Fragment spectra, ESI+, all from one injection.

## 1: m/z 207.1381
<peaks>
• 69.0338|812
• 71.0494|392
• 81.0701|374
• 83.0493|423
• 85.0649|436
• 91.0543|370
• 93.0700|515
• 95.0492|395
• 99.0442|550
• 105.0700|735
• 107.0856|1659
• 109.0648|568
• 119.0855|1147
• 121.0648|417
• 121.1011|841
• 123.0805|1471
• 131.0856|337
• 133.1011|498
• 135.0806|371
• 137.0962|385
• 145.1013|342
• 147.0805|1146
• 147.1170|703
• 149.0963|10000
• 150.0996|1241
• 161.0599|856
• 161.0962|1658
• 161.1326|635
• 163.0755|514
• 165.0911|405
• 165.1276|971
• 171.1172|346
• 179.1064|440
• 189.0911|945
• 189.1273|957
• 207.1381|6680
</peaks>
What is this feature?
Ion formula C13H19O2+; adduct and structure open. Confidence 1.00. Observed at 1.9 min.
Peak assignments: 207.1381 C13H19O2+ precursor | 189.1273 C13H17O+ (H2O lost) | 179.1064 C11H15O2+ (C2H4 lost) | 165.1276 C11H17O+ (C2H2O lost) | 165.0911 C10H13O2+ (C3H6 lost) | 163.0755 C10H11O2+ (C3H8 lost) | 161.1326 C12H17+ (CH2O2 lost) | 161.0962 C11H13O+ (C2H6O lost) | 149.0963 C10H13O+ (C3H6O lost) | 147.1170 C11H15+ (C2H4O2 lost) | 147.0805 C10H11O+ (C3H8O lost) | 133.1011 C10H13+ (C3H6O2 lost) | 121.0648 C8H9O+ (C5H10O lost) | 119.0855 C9H11+ (C4H8O2 lost) | 109.0648 C7H9O+ (C6H10O lost) | 107.0856 C8H11+ | 105.0700 C8H9+ | 99.0442 C5H7O2+ | 93.0700 C7H9+ | 85.0649 C5H9O+ | 83.0493 C5H7O+ | 69.0338 C4H5O+

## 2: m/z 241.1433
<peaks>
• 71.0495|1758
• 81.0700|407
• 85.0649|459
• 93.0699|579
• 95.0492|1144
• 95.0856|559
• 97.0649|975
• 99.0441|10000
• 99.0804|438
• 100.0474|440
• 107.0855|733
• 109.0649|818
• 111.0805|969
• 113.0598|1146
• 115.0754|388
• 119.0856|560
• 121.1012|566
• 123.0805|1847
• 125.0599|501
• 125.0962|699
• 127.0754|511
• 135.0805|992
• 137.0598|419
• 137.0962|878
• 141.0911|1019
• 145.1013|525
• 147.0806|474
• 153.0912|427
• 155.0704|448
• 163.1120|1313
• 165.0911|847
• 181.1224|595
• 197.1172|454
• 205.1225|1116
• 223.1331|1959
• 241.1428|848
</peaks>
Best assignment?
Ion formula C13H21O4+; adduct and structure open. Confidence 0.99. Observed at 1.9 min.
Peak assignments: 241.1428 C13H21O4+ precursor | 223.1331 C13H19O3+ (H2O lost) | 205.1225 C13H17O2+ (2 H2O lost) | 197.1172 C11H17O3+ (C2H4O lost) | 181.1224 C11H17O2+ (C2H4O2 lost) | 165.0911 C10H13O2+ (C3H8O2 lost) | 163.1120 C11H15O+ (C2H6O3 lost) | 155.0704 C8H11O3+ (C5H10O lost) | 153.0912 C9H13O2+ (C4H8O2 lost) | 147.0806 C10H11O+ (C3H10O3 lost) | 145.1013 C11H13+ (C2H8O4 lost) | 141.0911 C8H13O2+ | 137.0962 C9H13O+ | 137.0598 C8H9O2+ | 135.0805 C9H11O+ | 127.0754 C7H11O2+ | 125.0599 C7H9O2+ | 119.0856 C9H11+ | 113.0598 C6H9O2+ | 111.0805 C7H11O+ | 109.0649 C7H9O+ | 107.0855 C8H11+ | 99.0804 C6H11O+ | 99.0441 C5H7O2+ | 97.0649 C6H9O+ | 95.0856 C7H11+ | 95.0492 C6H7O+ | 93.0699 C7H9+ | 85.0649 C5H9O+ | 81.0700 C6H9+ | 71.0495 C4H7O+

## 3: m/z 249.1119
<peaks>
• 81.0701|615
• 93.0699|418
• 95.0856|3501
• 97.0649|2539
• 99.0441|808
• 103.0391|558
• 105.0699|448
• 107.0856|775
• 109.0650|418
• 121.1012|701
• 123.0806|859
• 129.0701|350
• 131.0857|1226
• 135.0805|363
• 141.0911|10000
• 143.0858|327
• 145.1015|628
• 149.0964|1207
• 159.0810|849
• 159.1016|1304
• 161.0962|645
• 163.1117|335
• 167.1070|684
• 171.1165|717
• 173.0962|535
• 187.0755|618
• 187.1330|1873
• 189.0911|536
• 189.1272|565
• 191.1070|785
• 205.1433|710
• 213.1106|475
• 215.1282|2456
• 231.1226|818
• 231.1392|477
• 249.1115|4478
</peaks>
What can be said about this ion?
Ion formula C14H17O4+; adduct and structure open. Confidence 0.98. Observed at 2.0 min.
Peak assignments: 249.1115 C14H17O4+ precursor | 191.1070 C12H15O2+ (C2H2O2 lost) | 189.0911 C12H13O2+ (C2H4O2 lost) | 187.0755 C12H11O2+ (C2H6O2 lost) | 173.0962 C12H13O+ (C2H4O3 lost) | 171.1165 C13H15+ (CH2O4 lost) | 167.1070 C10H15O2+ (C4H2O2 lost) | 161.0962 C11H13O+ (C3H4O3 lost) | 159.0810 C11H11O+ (C3H6O3 lost) | 149.0964 C10H13O+ | 145.1015 C11H13+ | 141.0911 C8H13O2+ | 131.0857 C10H11+ | 109.0650 C7H9O+ | 107.0856 C8H11+ | 105.0699 C8H9+ | 103.0391 C4H7O3+ | 99.0441 C5H7O2+ | 97.0649 C6H9O+ | 95.0856 C7H11+ | 93.0699 C7H9+ | 81.0701 C6H9+

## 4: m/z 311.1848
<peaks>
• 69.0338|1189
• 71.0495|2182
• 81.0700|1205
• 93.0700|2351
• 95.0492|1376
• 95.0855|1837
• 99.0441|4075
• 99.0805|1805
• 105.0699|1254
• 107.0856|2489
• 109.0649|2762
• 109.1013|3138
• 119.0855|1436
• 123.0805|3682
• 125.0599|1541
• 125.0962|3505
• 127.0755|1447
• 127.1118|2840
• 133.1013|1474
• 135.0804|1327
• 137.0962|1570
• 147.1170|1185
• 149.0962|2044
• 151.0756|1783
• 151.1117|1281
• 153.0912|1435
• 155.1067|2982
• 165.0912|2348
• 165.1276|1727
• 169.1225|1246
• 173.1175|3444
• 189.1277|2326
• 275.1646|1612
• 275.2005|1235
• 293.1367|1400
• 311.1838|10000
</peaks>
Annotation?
Tentative composition C17H27O5+. Confidence 0.87. Observed at 2.0 min.
Peak assignments: 311.1838 C17H27O5+ precursor | 275.1646 C17H23O3+ (2 H2O lost) | 189.1277 C13H17O+ | 173.1175 C9H17O3+ | 169.1225 C10H17O2+ | 165.1276 C11H17O+ | 165.0912 C10H13O2+ | 155.1067 C9H15O2+ | 153.0912 C9H13O2+ | 151.1117 C10H15O+ | 151.0756 C9H11O2+ | 149.0962 C10H13O+ | 147.1170 C11H15+ | 137.0962 C9H13O+ | 135.0804 C9H11O+ | 133.1013 C10H13+ | 127.1118 C8H15O+ | 127.0755 C7H11O2+ | 125.0599 C7H9O2+ | 119.0855 C9H11+ | 109.1013 C8H13+ | 109.0649 C7H9O+ | 107.0856 C8H11+ | 105.0699 C8H9+ | 99.0805 C6H11O+ | 99.0441 C5H7O2+ | 95.0855 C7H11+ | 95.0492 C6H7O+ | 93.0700 C7H9+ | 81.0700 C6H9+ | 71.0495 C4H7O+ | 69.0338 C4H5O+

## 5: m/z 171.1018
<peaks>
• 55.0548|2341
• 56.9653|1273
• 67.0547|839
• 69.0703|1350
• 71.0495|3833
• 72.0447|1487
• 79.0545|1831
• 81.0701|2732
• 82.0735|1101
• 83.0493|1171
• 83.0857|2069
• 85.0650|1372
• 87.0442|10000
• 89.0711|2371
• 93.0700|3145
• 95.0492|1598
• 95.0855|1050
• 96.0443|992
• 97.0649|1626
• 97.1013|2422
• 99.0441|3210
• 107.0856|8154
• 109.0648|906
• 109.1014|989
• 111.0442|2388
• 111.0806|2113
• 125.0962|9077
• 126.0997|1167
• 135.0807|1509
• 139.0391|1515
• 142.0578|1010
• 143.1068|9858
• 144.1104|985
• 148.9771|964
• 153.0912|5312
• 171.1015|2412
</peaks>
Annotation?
Ion formula C9H15O3+; adduct and structure open. Confidence 1.00. Observed at 2.0 min.
Peak assignments: 171.1015 C9H15O3+ precursor | 153.0912 C9H13O2+ (H2O lost) | 143.1068 C8H15O2+ (CO lost) | 135.0807 C9H11O+ (2 H2O lost) | 111.0806 C7H11O+ (C2H4O2 lost) | 111.0442 C6H7O2+ (C3H8O lost) | 109.1014 C8H13+ (CH2O3 lost) | 109.0648 C7H9O+ (C2H6O2 lost) | 107.0856 C8H11+ (CH2O2 + H2O lost) | 99.0441 C5H7O2+ (C4H8O lost) | 97.1013 C7H13+ (C2H2O3 lost) | 97.0649 C6H9O+ (C3H6O2 lost) | 95.0855 C7H11+ (C2H4O3 lost) | 95.0492 C6H7O+ (C3H8O2 lost) | 93.0700 C7H9+ (C2H6O3 lost) | 87.0442 C4H7O2+ (C5H8O lost) | 85.0650 C5H9O+ (C4H6O2 lost) | 83.0857 C6H11+ (C3H4O3 lost) | 83.0493 C5H7O+ (C4H8O2 lost) | 81.0701 C6H9+ (C3H6O3 lost) | 79.0545 C6H7+ (C3H8O3 lost) | 71.0495 C4H7O+ | 69.0703 C5H9+ | 67.0547 C5H7+ | 55.0548 C4H7+

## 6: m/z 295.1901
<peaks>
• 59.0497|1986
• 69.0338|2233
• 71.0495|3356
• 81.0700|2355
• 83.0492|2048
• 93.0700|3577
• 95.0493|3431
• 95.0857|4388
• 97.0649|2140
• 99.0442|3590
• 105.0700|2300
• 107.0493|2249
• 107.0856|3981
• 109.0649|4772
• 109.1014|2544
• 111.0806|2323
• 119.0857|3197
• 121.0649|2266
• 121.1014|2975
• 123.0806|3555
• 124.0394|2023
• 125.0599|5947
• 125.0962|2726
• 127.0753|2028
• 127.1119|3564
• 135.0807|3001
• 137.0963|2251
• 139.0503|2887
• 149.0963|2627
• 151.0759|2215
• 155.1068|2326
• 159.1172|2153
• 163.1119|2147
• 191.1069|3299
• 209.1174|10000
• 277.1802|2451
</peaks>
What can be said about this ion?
C17H27O4+; most likely C17H26O4 as [M+H]+. No structure assigned. Confidence 0.80. Observed at 2.1 min.
Peak assignments: 277.1802 C17H25O3+ (H2O lost) | 209.1174 C12H17O3+ (C5H10O lost) | 191.1069 C12H15O2+ | 163.1119 C11H15O+ | 159.1172 C12H15+ | 155.1068 C9H15O2+ | 151.0759 C9H11O2+ | 149.0963 C10H13O+ | 137.0963 C9H13O+ | 135.0807 C9H11O+ | 127.1119 C8H15O+ | 127.0753 C7H11O2+ | 125.0599 C7H9O2+ | 121.0649 C8H9O+ | 119.0857 C9H11+ | 111.0806 C7H11O+ | 109.1014 C8H13+ | 109.0649 C7H9O+ | 107.0856 C8H11+ | 107.0493 C7H7O+ | 105.0700 C8H9+ | 99.0442 C5H7O2+ | 97.0649 C6H9O+ | 95.0857 C7H11+ | 95.0493 C6H7O+ | 93.0700 C7H9+ | 83.0492 C5H7O+ | 81.0700 C6H9+ | 71.0495 C4H7O+ | 69.0338 C4H5O+ | 59.0497 C3H7O+

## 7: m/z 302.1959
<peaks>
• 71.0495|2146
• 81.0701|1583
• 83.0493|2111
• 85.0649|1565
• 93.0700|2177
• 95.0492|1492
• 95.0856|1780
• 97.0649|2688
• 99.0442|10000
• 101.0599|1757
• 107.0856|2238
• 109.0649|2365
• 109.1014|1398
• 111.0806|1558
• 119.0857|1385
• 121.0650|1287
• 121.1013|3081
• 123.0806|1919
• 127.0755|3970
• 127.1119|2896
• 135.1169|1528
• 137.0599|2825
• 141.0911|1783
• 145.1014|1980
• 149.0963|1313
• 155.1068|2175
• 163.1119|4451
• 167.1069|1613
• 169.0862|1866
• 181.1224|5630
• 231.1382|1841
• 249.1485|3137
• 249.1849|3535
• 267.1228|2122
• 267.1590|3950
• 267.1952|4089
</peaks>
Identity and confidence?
C15H28NO5+; most likely C15H24O5 as [M+NH4]+. No structure assigned. Confidence 0.92. Observed at 2.1 min.
Peak assignments: 267.1590 C15H23O4+ (H2O + NH3 lost) | 249.1485 C15H21O3+ (2 H2O + NH3 lost) | 231.1382 C15H19O2+ (H9NO3 lost) | 181.1224 C11H17O2+ | 169.0862 C9H13O3+ | 167.1069 C10H15O2+ | 163.1119 C11H15O+ | 155.1068 C9H15O2+ | 149.0963 C10H13O+ | 145.1014 C11H13+ | 141.0911 C8H13O2+ | 137.0599 C8H9O2+ | 135.1169 C10H15+ | 127.1119 C8H15O+ | 127.0755 C7H11O2+ | 121.0650 C8H9O+ | 119.0857 C9H11+ | 111.0806 C7H11O+ | 109.1014 C8H13+ | 109.0649 C7H9O+ | 107.0856 C8H11+ | 101.0599 C5H9O2+ | 99.0442 C5H7O2+ | 97.0649 C6H9O+ | 95.0856 C7H11+ | 95.0492 C6H7O+ | 93.0700 C7H9+ | 85.0649 C5H9O+ | 83.0493 C5H7O+ | 81.0701 C6H9+ | 71.0495 C4H7O+

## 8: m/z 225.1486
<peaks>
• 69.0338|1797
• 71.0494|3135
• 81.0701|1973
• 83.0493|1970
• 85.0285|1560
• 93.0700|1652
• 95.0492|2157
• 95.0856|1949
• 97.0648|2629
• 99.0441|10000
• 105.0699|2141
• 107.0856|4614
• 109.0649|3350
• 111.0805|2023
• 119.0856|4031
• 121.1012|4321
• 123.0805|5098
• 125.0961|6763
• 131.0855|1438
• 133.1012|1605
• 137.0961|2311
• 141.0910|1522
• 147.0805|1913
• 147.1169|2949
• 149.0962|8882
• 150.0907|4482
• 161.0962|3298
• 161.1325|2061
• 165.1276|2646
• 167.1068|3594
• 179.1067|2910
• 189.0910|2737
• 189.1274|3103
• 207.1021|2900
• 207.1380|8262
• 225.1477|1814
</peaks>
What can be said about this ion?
Ion formula C13H21O3+; adduct and structure open. Confidence 1.00. Observed at 2.1 min.
Peak assignments: 225.1477 C13H21O3+ precursor | 207.1380 C13H19O2+ (H2O lost) | 189.1274 C13H17O+ (2 H2O lost) | 179.1067 C11H15O2+ (C2H6O lost) | 167.1068 C10H15O2+ (C3H6O lost) | 165.1276 C11H17O+ (C2H4O2 lost) | 161.1325 C12H17+ (CH2O2 + H2O lost) | 161.0962 C11H13O+ (C2H8O2 lost) | 149.0962 C10H13O+ (C3H8O2 lost) | 147.1169 C11H15+ (C2H6O3 lost) | 147.0805 C10H11O+ (C3H10O2 lost) | 141.0910 C8H13O2+ (C5H8O lost) | 137.0961 C9H13O+ (C4H8O2 lost) | 133.1012 C10H13+ (C3H8O3 lost) | 131.0855 C10H11+ (C3H10O3 lost) | 119.0856 C9H11+ | 111.0805 C7H11O+ | 109.0649 C7H9O+ | 107.0856 C8H11+ | 105.0699 C8H9+ | 99.0441 C5H7O2+ | 97.0648 C6H9O+ | 95.0856 C7H11+ | 95.0492 C6H7O+ | 93.0700 C7H9+ | 85.0285 C4H5O2+ | 83.0493 C5H7O+ | 81.0701 C6H9+ | 71.0494 C4H7O+ | 69.0338 C4H5O+

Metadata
Sample origin: Homo sapiens
MS platform: Q Exactive
Sample: time: day 3; material: arm skin swab; extract: ethanol-water (9:1); method: C18 reverse phase, positive ESI, Q Exactive
MassIVE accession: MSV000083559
